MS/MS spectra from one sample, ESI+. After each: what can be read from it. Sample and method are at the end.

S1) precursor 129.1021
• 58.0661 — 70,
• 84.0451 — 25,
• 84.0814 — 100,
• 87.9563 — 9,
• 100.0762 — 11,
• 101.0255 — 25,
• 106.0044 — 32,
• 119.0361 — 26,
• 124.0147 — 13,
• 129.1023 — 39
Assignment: The ion is C6H13N2O+. Estimated probability 0.98. RT = 96 s.
Peak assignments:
  58.0661 = C3H8N+ (loss of C3H5NO)
  84.0451 = C4H6NO+ (loss of C2H7N)
  84.0814 = C5H10N+ (loss of CH3NO)
  100.0762 = C5H10NO+ (loss of CH3N)
  129.1023 = C6H13N2O+ (precursor)

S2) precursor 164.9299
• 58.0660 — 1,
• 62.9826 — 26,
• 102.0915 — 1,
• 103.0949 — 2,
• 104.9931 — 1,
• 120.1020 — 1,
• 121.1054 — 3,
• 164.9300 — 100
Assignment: Not annotated. RT = 104 s

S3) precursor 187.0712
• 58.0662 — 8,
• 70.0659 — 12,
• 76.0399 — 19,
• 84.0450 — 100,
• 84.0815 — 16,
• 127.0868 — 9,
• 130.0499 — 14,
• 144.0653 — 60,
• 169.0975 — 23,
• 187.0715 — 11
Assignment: The ion is C7H11N2O4+. Likely class: Carboxylic acids and derivatives. Estimated probability 0.99. RT = 106 s.
Peak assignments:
  58.0662 = C3H8N+
  70.0659 = C4H8N+
  76.0399 = C2H6NO2+
  84.0450 = C4H6NO+
  84.0815 = C5H10N+
  130.0499 = C5H8NO3+ (loss of C2H3NO)
  144.0653 = C6H10NO3+ (loss of HNCO)
  187.0715 = C7H11N2O4+ (precursor)

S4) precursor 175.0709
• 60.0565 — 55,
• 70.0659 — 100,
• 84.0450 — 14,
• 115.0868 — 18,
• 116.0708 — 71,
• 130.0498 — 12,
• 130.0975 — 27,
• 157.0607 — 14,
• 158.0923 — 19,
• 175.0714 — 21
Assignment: The ion is C6H11N2O4+. Likely class: Carboxylic acids and derivatives. Estimated probability 0.97. RT = 106 s.
Peak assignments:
  70.0659 = C4H8N+
  84.0450 = C4H6NO+ (loss of C2H5NO3)
  116.0708 = C5H10NO2+ (loss of CHNO2)
  130.0498 = C5H8NO3+ (loss of CH3NO)
  157.0607 = C6H9N2O3+ (loss of H2O)
  175.0714 = C6H11N2O4+ (precursor)

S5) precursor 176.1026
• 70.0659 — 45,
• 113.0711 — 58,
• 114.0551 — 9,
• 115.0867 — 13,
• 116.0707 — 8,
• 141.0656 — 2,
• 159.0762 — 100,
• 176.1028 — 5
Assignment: [M+H]+, C6H13N3O3, N=C(O)NCCCC(N)C(=O)O, Citrulline [level 2]. Compound class: Carboxylic acids and derivatives. RT = 108 s.
Peak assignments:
  70.0659 = C4H8N+
  113.0711 = C5H9N2O+ (loss of CH5NO2)
  114.0551 = C5H8NO2+ (loss of CH6N2O)
  115.0867 = C5H11N2O+ (loss of CH3NO2)
  116.0707 = C5H10NO2+ (piece *CCCC(N)C(=O)O)
  141.0656 = C6H9N2O2+ (loss of H2O + NH3)
  159.0762 = C6H11N2O3+ (loss of NH3)
  176.1028 = C6H14N3O3+ (precursor)

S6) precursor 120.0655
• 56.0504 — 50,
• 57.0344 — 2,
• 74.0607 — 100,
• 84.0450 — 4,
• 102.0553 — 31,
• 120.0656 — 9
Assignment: The ion is C4H10NO3+. Likely class: Carboxylic acids and derivatives. Estimated probability 1.00. RT = 108 s.
Peak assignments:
  56.0504 = C3H6N+ (loss of CH2O2 + H2O)
  74.0607 = C3H8NO+ (loss of CH2O2)
  84.0450 = C4H6NO+ (loss of 2 H2O)
  102.0553 = C4H8NO2+ (loss of H2O)
  120.0656 = C4H10NO3+ (precursor)

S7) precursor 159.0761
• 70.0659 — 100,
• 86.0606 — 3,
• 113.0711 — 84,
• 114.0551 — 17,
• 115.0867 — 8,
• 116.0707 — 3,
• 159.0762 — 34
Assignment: The ion is C6H11N2O3+. Likely class: Carboxylic acids and derivatives. May be an in-source fragment. Estimated probability 1.00. RT = 109 s.
Peak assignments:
  70.0659 = C4H8N+ (loss of C2H3NO3)
  113.0711 = C5H9N2O+ (loss of CH2O2)
  114.0551 = C5H8NO2+ (loss of CH3NO)
  115.0867 = C5H11N2O+ (loss of CO2)
  159.0762 = C6H11N2O3+ (precursor)

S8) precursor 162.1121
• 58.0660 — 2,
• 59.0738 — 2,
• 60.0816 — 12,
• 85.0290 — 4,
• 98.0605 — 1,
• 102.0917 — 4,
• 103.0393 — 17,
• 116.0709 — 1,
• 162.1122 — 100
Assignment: The ion is C7H16NO3+. Estimated probability 1.00. RT = 109 s.
Peak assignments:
  58.0660 = C3H8N+
  60.0816 = C3H10N+
  85.0290 = C4H5O2+ (loss of C3H11NO)
  98.0605 = C5H8NO+ (loss of C2H8O2)
  102.0917 = C5H12NO+ (loss of C2H4O2)
  103.0393 = C4H7O3+ (loss of C3H9N)
  116.0709 = C5H10NO2+ (loss of C2H6O)
  162.1122 = C7H16NO3+ (precursor)

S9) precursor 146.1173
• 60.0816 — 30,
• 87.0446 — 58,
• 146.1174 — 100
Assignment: The ion is C7H16NO2+. Estimated probability 1.00. RT = 109 s.
Peak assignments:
  60.0816 = C3H10N+ (loss of C4H6O2)
  87.0446 = C4H7O2+ (loss of C3H9N)
  146.1174 = C7H16NO2+ (precursor)

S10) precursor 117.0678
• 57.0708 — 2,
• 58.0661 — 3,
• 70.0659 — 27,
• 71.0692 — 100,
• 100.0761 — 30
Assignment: No confident match or formula. RT = 110 s

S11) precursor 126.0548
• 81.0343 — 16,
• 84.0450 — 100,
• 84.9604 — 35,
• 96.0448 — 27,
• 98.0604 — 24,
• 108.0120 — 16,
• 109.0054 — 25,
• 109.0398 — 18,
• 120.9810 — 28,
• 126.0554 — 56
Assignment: The ion is C6H8NO2+. May be an in-source fragment. Estimated probability 0.97. RT = 111 s.
Peak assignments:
  81.0343 = C5H5O+ (loss of CH3NO)
  84.0450 = C4H6NO+ (loss of C2H2O)
  96.0448 = C5H6NO+ (loss of CH2O)
  98.0604 = C5H8NO+ (loss of CO)
  126.0554 = C6H8NO2+ (precursor)

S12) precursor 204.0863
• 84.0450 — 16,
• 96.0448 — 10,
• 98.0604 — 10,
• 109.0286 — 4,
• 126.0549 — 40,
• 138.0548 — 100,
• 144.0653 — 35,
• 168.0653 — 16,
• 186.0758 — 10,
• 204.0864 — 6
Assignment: The ion is C8H14NO5+. Likely class: Organooxygen compounds. Estimated probability 1.00. RT = 114 s.
Peak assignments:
  84.0450 = C4H6NO+
  96.0448 = C5H6NO+
  98.0604 = C5H8NO+
  109.0286 = C6H5O2+ (loss of C2H9NO3)
  126.0549 = C6H8NO2+ (loss of C2H6O3)
  138.0548 = C7H8NO2+ (loss of CH6O3)
  144.0653 = C6H10NO3+ (loss of C2H4O2)
  168.0653 = C8H10NO3+ (loss of 2 H2O)
  186.0758 = C8H12NO4+ (loss of H2O)
  204.0864 = C8H14NO5+ (precursor)

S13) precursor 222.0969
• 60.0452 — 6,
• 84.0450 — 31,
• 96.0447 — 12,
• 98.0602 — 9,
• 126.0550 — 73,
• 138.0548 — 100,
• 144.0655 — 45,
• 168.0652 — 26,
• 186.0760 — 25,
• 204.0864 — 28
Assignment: C8H15NO6, seen as [M+H]+. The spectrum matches N-acetylglucosamine, CC(O)=NC1C(O)OC(CO)C(O)C1O (MSI level 2). Could also be N-Acetyl-D-Mannosamine (CC(=O)NC(C=O)C(O)C(O)C(O)CO). Belongs to Organic oxygen compounds > Organooxygen compounds. RT = 115 s.
Peak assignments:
  60.0452 = C2H6NO+
  84.0450 = C4H6NO+
  96.0447 = C5H6NO+
  98.0602 = C5H8NO+
  126.0550 = C6H8NO2+ (loss of C2H8O4)
  138.0548 = C7H8NO2+ (loss of CH8O4)
  144.0655 = C6H10NO3+ (loss of C2H6O3)
  168.0652 = C8H10NO3+ (loss of 3 H2O)
  186.0760 = C8H12NO4+ (loss of 2 H2O)
  204.0864 = C8H14NO5+ (loss of H2O)

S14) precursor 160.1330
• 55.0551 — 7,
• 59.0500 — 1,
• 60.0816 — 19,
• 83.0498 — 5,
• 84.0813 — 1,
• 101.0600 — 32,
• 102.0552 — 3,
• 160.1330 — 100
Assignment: The ion is C8H18NO2+. Estimated probability 1.00. RT = 118 s.
Peak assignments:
  55.0551 = C4H7+
  60.0816 = C3H10N+
  83.0498 = C5H7O+ (loss of C3H11NO)
  101.0600 = C5H9O2+ (loss of C3H9N)
  102.0552 = C4H8NO2+ (loss of C4H10)
  160.1330 = C8H18NO2+ (precursor)

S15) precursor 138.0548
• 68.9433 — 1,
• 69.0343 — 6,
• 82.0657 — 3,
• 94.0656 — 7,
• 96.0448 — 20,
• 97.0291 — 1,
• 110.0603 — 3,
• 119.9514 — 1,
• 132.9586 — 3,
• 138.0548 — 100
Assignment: The ion is C7H8NO2+. May be an in-source fragment. Estimated probability 1.00. RT = 119 s.
Peak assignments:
  69.0343 = C4H5O+ (loss of C3H3NO)
  82.0657 = C5H8N+ (loss of C2O2)
  94.0656 = C6H8N+ (loss of CO2)
  96.0448 = C5H6NO+ (loss of C2H2O)
  97.0291 = C5H5O2+ (loss of C2H3N)
  110.0603 = C6H8NO+ (loss of CO)
  138.0548 = C7H8NO2+ (precursor)

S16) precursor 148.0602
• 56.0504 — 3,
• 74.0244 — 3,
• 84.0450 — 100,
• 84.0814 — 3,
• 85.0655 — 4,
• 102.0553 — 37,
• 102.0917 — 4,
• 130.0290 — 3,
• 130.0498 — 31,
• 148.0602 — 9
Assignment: [M+H]+, C5H9NO4, NC(CCC(=O)O)C(=O)O, glutamic acid [level 2]. (Organic acids and derivatives > Carboxylic acids and derivatives). RT = 119 s.
Peak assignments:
  56.0504 = C3H6N+ (loss of C2H4O4)
  84.0450 = C4H6NO+ (loss of CH2O2 + H2O)
  102.0553 = C4H8NO2+ (loss of CH2O2)
  130.0498 = C5H8NO3+ (loss of H2O)
  148.0602 = C5H10NO4+ (precursor)

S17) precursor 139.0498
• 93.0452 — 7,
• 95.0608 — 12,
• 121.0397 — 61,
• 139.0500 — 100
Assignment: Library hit: Urocanic acid; C6H6N2O2; [M+H]+; O=C(O)C=Cc1c[nH]cn1. Belongs to Organoheterocyclic compounds > Azoles. RT = 122 s.
Peak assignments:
  93.0452 = C5H5N2+ (loss of CH2O2)
  95.0608 = C5H7N2+ (loss of CO2)
  121.0397 = C6H5N2O+ (loss of H2O)
  139.0500 = C6H7N2O2+ (precursor)

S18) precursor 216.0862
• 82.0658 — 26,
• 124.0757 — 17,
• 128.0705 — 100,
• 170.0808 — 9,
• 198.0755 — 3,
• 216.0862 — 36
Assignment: C9H14NO5+; most likely C9H13NO5 as [M+H]+. No structure assigned. Likely class: Carboxylic acids and derivatives. Estimated probability 0.91. RT = 122 s.
Candidates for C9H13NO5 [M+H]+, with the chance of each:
  O=C(O)C(=O)CC1CCCC(C(=O)O)N1 (in silico), p=0.14
  CC(=O)N1C(C(=O)O)CCCC1C(=O)O (in silico), p=0.06
  1-acetylpiperidine-2,3-dicarboxylic acid, CC(=O)N1CCCC(C(=O)O)C1C(=O)O, p=0.05
  not listed, p=0.75
Peak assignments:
  82.0658 = C5H8N+
  124.0757 = C7H10NO+ (loss of C2H4O4)
  128.0705 = C6H10NO2+ (loss of C3H4O3)
  170.0808 = C8H12NO3+ (loss of CH2O2)
  216.0862 = C9H14NO5+ (precursor)

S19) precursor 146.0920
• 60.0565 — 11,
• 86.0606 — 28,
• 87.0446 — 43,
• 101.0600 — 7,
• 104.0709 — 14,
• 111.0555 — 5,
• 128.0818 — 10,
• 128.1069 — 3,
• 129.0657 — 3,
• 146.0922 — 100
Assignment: Putatively 4-guanidinobutanoic acid (C5H11N3O2, [M+H]+): C(CCC(=O)O)NC(=N)N. Compound class: Organic acids and derivatives / Carboxylic acids and derivatives. RT = 122 s.
Peak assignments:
  86.0606 = C4H8NO+ (loss of CH4N2O)
  87.0446 = C4H7O2+ (piece *CCCC(=O)O)
  104.0709 = C4H10NO2+ (loss of CH2N2)
  111.0555 = C5H7N2O+ (loss of H2O + NH3)
  128.0818 = C5H10N3O+ (loss of H2O)
  129.0657 = C5H9N2O2+ (loss of NH3)
  146.0922 = C5H12N3O2+ (precursor)

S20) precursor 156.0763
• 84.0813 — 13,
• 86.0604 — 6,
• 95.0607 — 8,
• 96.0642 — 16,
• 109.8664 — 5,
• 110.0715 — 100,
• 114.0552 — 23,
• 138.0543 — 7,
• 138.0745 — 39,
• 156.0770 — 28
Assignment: C6H10N3O2+; most likely C6H9N3O2 as [M+H]+. No structure assigned. Estimated probability 0.97. RT = 123 s.
Candidates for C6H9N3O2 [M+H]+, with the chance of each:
  histidine, NC(Cc1c[nH]cn1)C(=O)O, p=0.48
  not listed, p=0.52
Peak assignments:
  84.0813 = C5H10N+ (loss of CN2O2)
  86.0604 = C4H8NO+ (loss of C2H2N2O)
  95.0607 = C5H7N2+ (loss of CH3NO2)
  110.0715 = C5H8N3+ (loss of CH2O2)
  114.0552 = C5H8NO2+ (loss of CH2N2)
  156.0770 = C6H10N3O2+ (precursor)

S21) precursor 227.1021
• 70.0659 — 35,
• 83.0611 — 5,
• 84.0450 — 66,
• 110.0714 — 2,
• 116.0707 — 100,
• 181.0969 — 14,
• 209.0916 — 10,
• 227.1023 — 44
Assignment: [M+H]+, C10H14N2O4, O=C1CCC(C(=O)N2CCCC2C(=O)O)N1, PyroGlu-Pro [level 2]. (Organic acids and derivatives > Carboxylic acids and derivatives). RT = 124 s.
Peak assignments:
  70.0659 = C4H8N+ pyrrolinium (proline/pyrrolidine immonium)
  84.0450 = C4H6NO+ (piece *C1CCC(=O)N1)
  116.0707 = C5H10NO2+
  181.0969 = C9H13N2O2+ (loss of CH2O2)
  227.1023 = C10H15N2O4+ (precursor)

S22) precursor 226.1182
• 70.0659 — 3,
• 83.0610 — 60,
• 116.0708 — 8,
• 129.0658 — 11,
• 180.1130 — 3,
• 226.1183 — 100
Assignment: The ion is C10H16N3O3+. Likely class: Carboxylic acids and derivatives. Estimated probability 1.00. RT = 124 s.
Peak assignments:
  70.0659 = C4H8N+
  83.0610 = C4H7N2+
  116.0708 = C5H10NO2+
  129.0658 = C5H9N2O2+ (loss of C5H7NO)
  180.1130 = C9H14N3O+ (loss of CH2O2)
  226.1183 = C10H16N3O3+ (precursor)

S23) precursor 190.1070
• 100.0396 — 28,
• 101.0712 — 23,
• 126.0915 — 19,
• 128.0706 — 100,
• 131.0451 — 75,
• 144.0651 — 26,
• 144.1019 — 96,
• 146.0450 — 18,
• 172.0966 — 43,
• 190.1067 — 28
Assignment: The ion is C8H16NO4+. Estimated probability 1.00. RT = 126 s.
Peak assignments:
  100.0396 = C4H6NO2+ (loss of C4H10O2)
  126.0915 = C7H12NO+ (loss of CH2O2 + H2O)
  128.0706 = C6H10NO2+ (loss of C2H6O2)
  144.0651 = C6H10NO3+ (loss of C2H6O)
  144.1019 = C7H14NO2+ (loss of CH2O2)
  146.0450 = C5H8NO4+ (loss of C3H8)
  172.0966 = C8H14NO3+ (loss of H2O)
  190.1067 = C8H16NO4+ (precursor)

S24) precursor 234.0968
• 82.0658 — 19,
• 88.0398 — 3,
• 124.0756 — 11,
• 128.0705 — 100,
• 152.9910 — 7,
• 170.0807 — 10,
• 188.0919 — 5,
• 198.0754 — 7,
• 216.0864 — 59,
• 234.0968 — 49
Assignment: C9H16NO6+; most likely C9H15NO6 as [M+H]+. No structure assigned. Likely class: Carboxylic acids and derivatives. Estimated probability 0.99. RT = 126 s.
Candidates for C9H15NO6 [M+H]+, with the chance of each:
  2-[(1-carboxy-2-methylpropyl)amino]butanedioic acid, CC(C)C(NC(CC(=O)O)C(=O)O)C(=O)O, p=0.35
  2-[[(1S)-1-carboxyethyl]amino]hexanedioic acid, CC(NC(CCCC(=O)O)C(=O)O)C(=O)O, p=0.08
  not listed, p=0.57
Peak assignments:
  82.0658 = C5H8N+
  124.0756 = C7H10NO+
  128.0705 = C6H10NO2+
  170.0807 = C8H12NO3+ (loss of CH2O2 + H2O)
  188.0919 = C8H14NO4+ (loss of CH2O2)
  216.0864 = C9H14NO5+ (loss of H2O)
  234.0968 = C9H16NO6+ (precursor)

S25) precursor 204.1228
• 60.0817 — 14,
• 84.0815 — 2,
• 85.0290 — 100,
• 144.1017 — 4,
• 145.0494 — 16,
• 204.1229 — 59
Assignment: The ion is C9H18NO4+. Likely class: Carboxylic acids and derivatives. Estimated probability 1.00. RT = 129 s.
Peak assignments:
  60.0817 = C3H10N+
  85.0290 = C4H5O2+
  144.1017 = C7H14NO2+ (loss of C2H4O2)
  145.0494 = C6H9O4+ (loss of C3H9N)
  204.1229 = C9H18NO4+ (precursor)

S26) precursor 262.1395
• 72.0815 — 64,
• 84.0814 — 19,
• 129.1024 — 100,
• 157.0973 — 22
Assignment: C10H20N3O5+; most likely C10H19N3O5 as [M+H]+. No structure assigned. Estimated probability 0.91. RT = 130 s.
Candidates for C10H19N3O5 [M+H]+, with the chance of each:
  Gly-Val-Ser, CC(C)C(NC(=O)CN)C(=O)NC(CO)C(=O)O, p=0.22
  not listed, p=0.78
Peak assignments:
  72.0815 = C4H10N+
  84.0814 = C5H10N+
  129.1024 = C6H13N2O+
  157.0973 = C7H13N2O2+

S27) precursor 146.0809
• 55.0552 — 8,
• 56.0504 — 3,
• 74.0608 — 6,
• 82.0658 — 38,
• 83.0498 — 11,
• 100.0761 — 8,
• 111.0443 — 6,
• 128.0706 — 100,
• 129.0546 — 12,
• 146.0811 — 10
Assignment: C6H12NO3+; most likely C6H11NO3 as [M+H]+. No structure assigned. Estimated probability 0.84. RT = 132 s.
Candidates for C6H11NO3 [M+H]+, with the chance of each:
  5-oxo-norleucine, CC(=O)CCC(N)C(=O)O, p=0.10
  Allysine, NC(CCCC=O)C(=O)O, p=0.05
  not listed, p=0.85
Peak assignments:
  55.0552 = C4H7+ (loss of C2H5NO3)
  74.0608 = C3H8NO+ (loss of C3H4O2)
  82.0658 = C5H8N+ (loss of CH2O2 + H2O)
  83.0498 = C5H7O+ (loss of CH5NO2)
  100.0761 = C5H10NO+ (loss of CH2O2)
  111.0443 = C6H7O2+ (loss of H2O + NH3)
  128.0706 = C6H10NO2+ (loss of H2O)
  129.0546 = C6H9O3+ (loss of NH3)
  146.0811 = C6H12NO3+ (precursor)

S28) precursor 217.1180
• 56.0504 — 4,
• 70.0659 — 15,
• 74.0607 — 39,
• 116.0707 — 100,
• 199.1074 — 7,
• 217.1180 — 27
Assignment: Level 2: H-thr-pro-oh | C9H16N2O4 | [M+H]+ | NC(C(=O)N1CCCC1C(=O)O)C(C)O. Belongs to Carboxylic acids and derivatives. RT = 133 s.
Peak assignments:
  56.0504 = C3H6N+
  70.0659 = C4H8N+ pyrrolinium (proline/pyrrolidine immonium)
  74.0607 = C3H8NO+
  116.0707 = C5H10NO2+ (piece *N1CCCC1C(=O)O)
  199.1074 = C9H15N2O3+ (loss of H2O)
  217.1180 = C9H17N2O4+ (precursor)

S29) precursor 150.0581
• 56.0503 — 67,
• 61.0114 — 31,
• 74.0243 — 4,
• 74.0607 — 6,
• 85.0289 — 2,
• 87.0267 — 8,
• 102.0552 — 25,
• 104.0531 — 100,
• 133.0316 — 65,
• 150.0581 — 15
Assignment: C5H11NO2S, seen as [M+H]+. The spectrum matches Methionine, CSCCC(N)C(=O)O (MSI level 2). Belongs to Organic acids and derivatives / Carboxylic acids and derivatives. RT = 135 s.
Peak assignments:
  56.0503 = C3H6N+ (loss of C2H6O2S)
  61.0114 = C2H5S+ (loss of C3H7NO2)
  74.0243 = C2H4NO2+ (loss of C3H8S)
  74.0607 = C3H8NO+ (loss of C2H4OS)
  85.0289 = C4H5O2+ (loss of CH7NS)
  87.0267 = C4H7S+ (loss of CH5NO2)
  102.0552 = C4H8NO2+ (loss of CH4S)
  104.0531 = C4H10NS+ (loss of CH2O2)
  133.0316 = C5H9O2S+ (loss of NH3)
  150.0581 = C5H12NO2S+ (precursor)

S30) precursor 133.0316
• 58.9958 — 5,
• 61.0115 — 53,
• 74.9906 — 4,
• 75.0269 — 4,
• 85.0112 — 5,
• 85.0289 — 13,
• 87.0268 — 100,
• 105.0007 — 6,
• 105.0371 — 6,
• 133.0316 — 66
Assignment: C5H9O2S+; most likely C5H8O2S as [M+H]+. No structure assigned. Likely class: Lactones. Estimated probability 0.93. RT = 135 s.
Candidates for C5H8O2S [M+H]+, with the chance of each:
  3-methylsulfanyloxolan-2-one, CSC1CCOC1=O, p=0.42
  not listed, p=0.58
Peak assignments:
  58.9958 = C2H3S+ (loss of C3H6O2)
  61.0115 = C2H5S+ (loss of C3H4O2)
  75.0269 = C3H7S+ (loss of C2H2O2)
  85.0112 = C4H5S+ (loss of CH4O2)
  85.0289 = C4H5O2+ (loss of CH4S)
  87.0268 = C4H7S+ (loss of CH2O2)
  105.0007 = C3H5O2S+ (loss of C2H4)
  105.0371 = C4H9OS+ (loss of CO)
  133.0316 = C5H9O2S+ (precursor)

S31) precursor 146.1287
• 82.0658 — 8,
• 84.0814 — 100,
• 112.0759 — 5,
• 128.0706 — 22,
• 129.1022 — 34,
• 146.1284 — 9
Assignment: C6H16N3O+; most likely C6H15N3O as [M+H]+. No structure assigned. Likely class: Carboxylic acids and derivatives. Estimated probability 0.95. RT = 136 s.
Candidates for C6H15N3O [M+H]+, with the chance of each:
  Lysinamide, NCCCCC(N)C(N)=O, p=0.48
  not listed, p=0.52
Peak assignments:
  82.0658 = C5H8N+ (loss of CH8N2O)
  84.0814 = C5H10N+ (loss of CH6N2O)
  129.1022 = C6H13N2O+ (loss of NH3)
  146.1284 = C6H16N3O+ (precursor)

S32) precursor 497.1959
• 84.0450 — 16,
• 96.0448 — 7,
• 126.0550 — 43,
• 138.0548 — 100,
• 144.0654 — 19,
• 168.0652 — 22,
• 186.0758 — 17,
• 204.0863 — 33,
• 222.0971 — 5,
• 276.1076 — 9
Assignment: Level 2: (NAG)(NAM)-None | C19H32N2O13 | [M+H]+ | CC(=O)NC1C(OC2C(CO)OC(O)C(NC(C)=O)C2OC(C)C(=O)O)OC(CO)C(O)C1O. Class: Organic oxygen compounds > Organooxygen compounds. RT = 136 s.
Peak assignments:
  84.0450 = C4H6NO+
  126.0550 = C6H8NO2+
  138.0548 = C7H8NO2+
  144.0654 = C6H10NO3+
  168.0652 = C8H10NO3+
  186.0758 = C8H12NO4+
  204.0863 = C8H14NO5+ HexNAc oxonium
  276.1076 = C11H18NO7+ (piece *C1C(CO)OC(O)C(NC(C)=O)C1OC(C)C(=O)O)

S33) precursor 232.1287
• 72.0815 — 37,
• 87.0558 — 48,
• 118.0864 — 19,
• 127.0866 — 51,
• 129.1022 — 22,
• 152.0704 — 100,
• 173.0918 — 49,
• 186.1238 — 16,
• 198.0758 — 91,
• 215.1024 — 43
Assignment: C9H18N3O4+; most likely C9H17N3O4 as [M+H]+. No structure assigned. Likely class: Carboxylic acids and derivatives. Estimated probability 0.99. RT = 137 s.
Candidates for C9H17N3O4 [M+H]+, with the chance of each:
  Asn-Val, CC(C)C(NC(=O)C(N)CC(N)=O)C(=O)O, p=0.32
  not listed, p=0.68
Peak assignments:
  72.0815 = C4H10N+
  87.0558 = C3H7N2O+
  118.0864 = C5H12NO2+
  127.0866 = C6H11N2O+
  129.1022 = C6H13N2O+
  152.0704 = C8H10NO2+ (loss of CH8N2O2)
  173.0918 = C7H13N2O3+ (loss of C2H5NO)
  186.1238 = C8H16N3O2+ (loss of CH2O2)
  215.1024 = C9H15N2O4+ (loss of NH3)

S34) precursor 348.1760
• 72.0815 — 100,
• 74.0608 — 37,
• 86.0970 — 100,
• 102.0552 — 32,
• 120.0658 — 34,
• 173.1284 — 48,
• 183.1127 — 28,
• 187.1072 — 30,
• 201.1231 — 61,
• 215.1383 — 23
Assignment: C14H26N3O7+; most likely C14H25N3O7 as [M+H]+. No structure assigned. Likely class: Polypeptides. Estimated probability 0.96. RT = 137 s.
Peak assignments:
  72.0815 = C4H10N+
  74.0608 = C3H8NO+
  86.0970 = C5H12N+
  102.0552 = C4H8NO2+
  120.0658 = C4H10NO3+
  173.1284 = C8H17N2O2+
  183.1127 = C9H15N2O2+
  201.1231 = C9H17N2O3+

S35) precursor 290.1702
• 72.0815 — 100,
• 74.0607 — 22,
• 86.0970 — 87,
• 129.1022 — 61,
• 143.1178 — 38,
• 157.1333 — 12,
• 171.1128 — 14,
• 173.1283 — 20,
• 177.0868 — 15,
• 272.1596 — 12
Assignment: C12H24N3O5+; most likely C12H23N3O5 as [M+H]+. No structure assigned. Estimated probability 0.96. RT = 138 s.
Candidates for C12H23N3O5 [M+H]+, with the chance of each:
  Leu-Ala-Ser, CC(C)CC(N)C(=O)NC(C)C(=O)NC(CO)C(=O)O, p=0.15
  not listed, p=0.85
Peak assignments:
  72.0815 = C4H10N+
  74.0607 = C3H8NO+
  86.0970 = C5H12N+
  129.1022 = C6H13N2O+
  143.1178 = C7H15N2O+
  157.1333 = C8H17N2O+
  171.1128 = C8H15N2O2+
  173.1283 = C8H17N2O2+
  177.0868 = C6H13N2O4+

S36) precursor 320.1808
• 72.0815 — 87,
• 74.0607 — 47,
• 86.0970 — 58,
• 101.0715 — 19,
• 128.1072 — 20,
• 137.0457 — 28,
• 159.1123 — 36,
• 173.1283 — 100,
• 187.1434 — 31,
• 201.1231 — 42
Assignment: C13H26N3O6+; most likely C13H25N3O6 as [M+H]+. No structure assigned. Likely class: Polypeptides. Estimated probability 0.97. RT = 138 s.
Candidates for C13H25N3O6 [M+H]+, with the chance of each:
  Val-Thr-Thr, CC(C)C(N)C(=O)NC(C(=O)NC(C(=O)O)C(C)O)C(C)O, p=0.48
  not listed, p=0.52
Peak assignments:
  72.0815 = C4H10N+
  74.0607 = C3H8NO+
  86.0970 = C5H12N+
  101.0715 = C4H9N2O+
  128.1072 = C7H14NO+
  137.0457 = C4H9O5+
  159.1123 = C7H15N2O2+
  173.1283 = C8H17N2O2+
  201.1231 = C9H17N2O3+

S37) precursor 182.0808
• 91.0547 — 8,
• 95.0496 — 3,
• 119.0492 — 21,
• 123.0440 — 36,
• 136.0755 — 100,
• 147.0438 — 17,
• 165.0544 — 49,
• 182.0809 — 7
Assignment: Best structure, with high confidence: Tyrosine, NC(Cc1ccc(O)cc1)C(=O)O (C9H11NO3, [M+H]+). Likely class: Carboxylic acids and derivatives. Estimated probability 0.92. RT = 139 s.
Candidates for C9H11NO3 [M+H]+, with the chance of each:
  Tyrosine, NC(Cc1ccc(O)cc1)C(=O)O, p=0.92
  not listed, p=0.08
Peak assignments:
  91.0547 = C7H7+ benzyl/tropylium
  119.0492 = C8H7O+ (loss of CH5NO2)
  123.0440 = C7H7O2+ (loss of C2H5NO)
  136.0755 = C8H10NO+ tyrosine immonium
  147.0438 = C9H7O2+ (loss of H2O + NH3)
  165.0544 = C9H9O3+ (loss of NH3)
  182.0809 = C9H12NO3+ (precursor)

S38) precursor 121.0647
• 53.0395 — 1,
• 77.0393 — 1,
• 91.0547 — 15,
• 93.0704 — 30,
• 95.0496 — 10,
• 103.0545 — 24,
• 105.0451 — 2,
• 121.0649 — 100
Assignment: The ion is C8H9O+. Estimated probability 1.00. RT = 140 s.
Peak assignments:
  53.0395 = C4H5+ (loss of C4H4O)
  91.0547 = C7H7+ (loss of CH2O)
  93.0704 = C7H9+ (loss of CO)
  95.0496 = C6H7O+ (loss of C2H2)
  103.0545 = C8H7+ (loss of H2O)
  121.0649 = C8H9O+ (precursor)

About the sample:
MS platform: Q Exactive
Material: sewage sludge
Method: iterative inclusion list acquisition
Study: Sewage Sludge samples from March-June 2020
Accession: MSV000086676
